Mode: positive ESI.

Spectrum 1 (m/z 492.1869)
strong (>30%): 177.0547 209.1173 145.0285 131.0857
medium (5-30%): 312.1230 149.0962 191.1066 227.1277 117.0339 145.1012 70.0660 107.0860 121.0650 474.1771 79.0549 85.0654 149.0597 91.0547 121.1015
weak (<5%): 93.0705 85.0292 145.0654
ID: The ion is C24H30NO10+. Energy setting: 27.5.
Assigned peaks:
474.1771 C24H28NO9+ (loss of H2O)
312.1230 C18H18NO4+
227.1277 C12H19O4+
209.1173 C12H17O3+
191.1066 C12H15O2+
177.0547 C10H9O3+
149.0962 C10H13O+
149.0597 C9H9O2+
145.1012 C11H13+
145.0654 C10H9O+
145.0285 C9H5O2+
131.0857 C10H11+
121.1015 C9H13+
121.0650 C8H9O+
117.0339 C8H5O+
107.0860 C8H11+
93.0705 C7H9+
91.0547 C7H7+
85.0654 C5H9O+
85.0292 C4H5O2+
79.0549 C6H7+
70.0660 C4H8N+

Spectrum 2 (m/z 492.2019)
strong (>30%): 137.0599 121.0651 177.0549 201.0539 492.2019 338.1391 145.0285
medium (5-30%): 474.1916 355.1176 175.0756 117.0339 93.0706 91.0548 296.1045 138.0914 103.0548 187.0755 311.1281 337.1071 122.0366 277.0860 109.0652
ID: The ion is C28H30NO7+. Energy setting: 27.5.
Assigned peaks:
492.2019 C28H30NO7+ (precursor)
474.1916 C28H28NO6+ (loss of H2O)
355.1176 C20H19O6+
338.1391 C20H20NO4+
337.1071 C20H17O5+
311.1281 C19H19O4+
296.1045 C18H16O4+•
277.0860 C18H13O3+
187.0755 C12H11O2+
177.0549 C10H9O3+
175.0756 C11H11O2+
145.0285 C9H5O2+
138.0914 C8H12NO+
137.0599 C8H9O2+
121.0651 C8H9O+
117.0339 C8H5O+
109.0652 C7H9O+
103.0548 C8H7+
93.0706 C7H9+
91.0548 C7H7+

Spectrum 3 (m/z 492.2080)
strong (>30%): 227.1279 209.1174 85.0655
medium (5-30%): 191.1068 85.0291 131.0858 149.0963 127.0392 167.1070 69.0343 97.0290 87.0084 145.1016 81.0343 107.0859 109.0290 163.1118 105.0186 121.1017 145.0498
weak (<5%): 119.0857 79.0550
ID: Likely formula C21H30O12 ([M+NH4]+, ion C21H34NO12+). Likely class: Fatty Acyls. Energy setting: 27.5.
Candidates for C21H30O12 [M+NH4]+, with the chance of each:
0.16 O=C(O)CC(=O)OCC1OC(OCCC=CCC2C(=O)CCC2CC(=O)O)C(O)C(O)C1O (in silico)
0.84 not listed
Assigned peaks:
227.1279 C12H19O4+
209.1174 C12H17O3+
191.1068 C12H15O2+
167.1070 C10H15O2+
163.1118 C11H15O+
149.0963 C10H13O+
145.1016 C11H13+
145.0498 C6H9O4+
131.0858 C10H11+
127.0392 C6H7O3+
121.1017 C9H13+
119.0857 C9H11+
109.0290 C6H5O2+
107.0859 C8H11+
105.0186 C3H5O4+
97.0290 C5H5O2+
87.0084 C3H3O3+
85.0655 C5H9O+
85.0291 C4H5O2+
81.0343 C5H5O+
79.0550 C6H7+
69.0343 C4H5O+

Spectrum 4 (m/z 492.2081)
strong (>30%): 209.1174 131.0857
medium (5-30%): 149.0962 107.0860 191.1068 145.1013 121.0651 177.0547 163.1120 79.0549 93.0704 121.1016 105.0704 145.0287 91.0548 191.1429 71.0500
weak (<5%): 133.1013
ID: Likely formula C21H30O12 ([M+NH4]+, ion C21H34NO12+). Energy setting: 27.5.
Assigned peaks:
209.1174 C12H17O3+
191.1429 C13H19O+
191.1068 C12H15O2+
177.0547 C10H9O3+
163.1120 C11H15O+
149.0962 C10H13O+
145.1013 C11H13+
145.0287 C9H5O2+
133.1013 C10H13+
131.0857 C10H11+
121.1016 C9H13+
121.0651 C8H9O+
107.0860 C8H11+
105.0704 C8H9+
93.0704 C7H9+
91.0548 C7H7+
79.0549 C6H7+
71.0500 C4H7O+

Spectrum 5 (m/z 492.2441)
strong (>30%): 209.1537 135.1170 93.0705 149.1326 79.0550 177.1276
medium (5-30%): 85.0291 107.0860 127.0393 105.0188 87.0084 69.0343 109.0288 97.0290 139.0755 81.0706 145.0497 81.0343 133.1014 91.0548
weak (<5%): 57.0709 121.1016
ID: Likely formula C22H34O11 ([M+NH4]+, ion C22H38NO11+). Energy setting: 27.5.
Candidates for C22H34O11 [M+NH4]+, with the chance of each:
0.15 CCC=CCC1C(CC(=O)OC)CCC1OC1OC(COC(=O)CC(=O)O)C(O)C(O)C1O (in silico)
0.85 not listed
Assigned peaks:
209.1537 C13H21O2+
177.1276 C12H17O+
149.1326 C11H17+
145.0497 C6H9O4+
139.0755 C8H11O2+
135.1170 C10H15+
133.1014 C10H13+
127.0393 C6H7O3+
121.1016 C9H13+
109.0288 C6H5O2+
107.0860 C8H11+
105.0188 C3H5O4+
97.0290 C5H5O2+
93.0705 C7H9+
91.0548 C7H7+
87.0084 C3H3O3+
85.0291 C4H5O2+
81.0706 C6H9+
81.0343 C5H5O+
79.0550 C6H7+
69.0343 C4H5O+
57.0709 C4H9+

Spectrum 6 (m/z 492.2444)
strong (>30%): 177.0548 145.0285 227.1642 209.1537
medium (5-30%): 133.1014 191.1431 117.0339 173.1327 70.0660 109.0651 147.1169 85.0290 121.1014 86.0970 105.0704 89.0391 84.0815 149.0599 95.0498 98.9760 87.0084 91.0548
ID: Likely formula C22H34O11 ([M+NH4]+, ion C22H38NO11+). Energy setting: 27.5.
Assigned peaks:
227.1642 C13H23O3+
209.1537 C13H21O2+
191.1431 C13H19O+
177.0548 C10H9O3+
173.1327 C13H17+
149.0599 C9H9O2+
147.1169 C11H15+
145.0285 C9H5O2+
133.1014 C10H13+
121.1014 C9H13+
117.0339 C8H5O+
109.0651 C7H9O+
105.0704 C8H9+
95.0498 C6H7O+
91.0548 C7H7+
89.0391 C7H5+
87.0084 C3H3O3+
85.0290 C4H5O2+

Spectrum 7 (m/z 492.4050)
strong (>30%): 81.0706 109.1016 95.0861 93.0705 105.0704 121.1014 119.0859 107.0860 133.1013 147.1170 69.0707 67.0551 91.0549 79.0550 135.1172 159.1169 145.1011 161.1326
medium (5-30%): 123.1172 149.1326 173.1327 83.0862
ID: Likely formula C30H50O4 ([M+NH4]+, ion C30H54NO4+). Energy setting: 27.5.
Assigned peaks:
173.1327 C13H17+
161.1326 C12H17+
159.1169 C12H15+
149.1326 C11H17+
147.1170 C11H15+
145.1011 C11H13+
135.1172 C10H15+
133.1013 C10H13+
123.1172 C9H15+
121.1014 C9H13+
119.0859 C9H11+
109.1016 C8H13+
107.0860 C8H11+
105.0704 C8H9+
95.0861 C7H11+
93.0705 C7H9+
91.0549 C7H7+
83.0862 C6H11+
81.0706 C6H9+
79.0550 C6H7+
69.0707 C5H9+
67.0551 C5H7+

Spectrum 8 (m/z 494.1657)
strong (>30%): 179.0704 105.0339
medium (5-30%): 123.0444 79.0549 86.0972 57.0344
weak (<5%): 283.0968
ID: The ion is C23H28NO11+. Likely class: Organooxygen compounds. Energy setting: 27.5.
Assigned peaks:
283.0968 C17H15O4+
179.0704 C10H11O3+
123.0444 C7H7O2+
105.0339 C7H5O+
79.0549 C6H7+
57.0344 C3H5O+

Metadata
Organism listed for the study: Bassia scoparia
Mass spectrometer: Q Exactive
Data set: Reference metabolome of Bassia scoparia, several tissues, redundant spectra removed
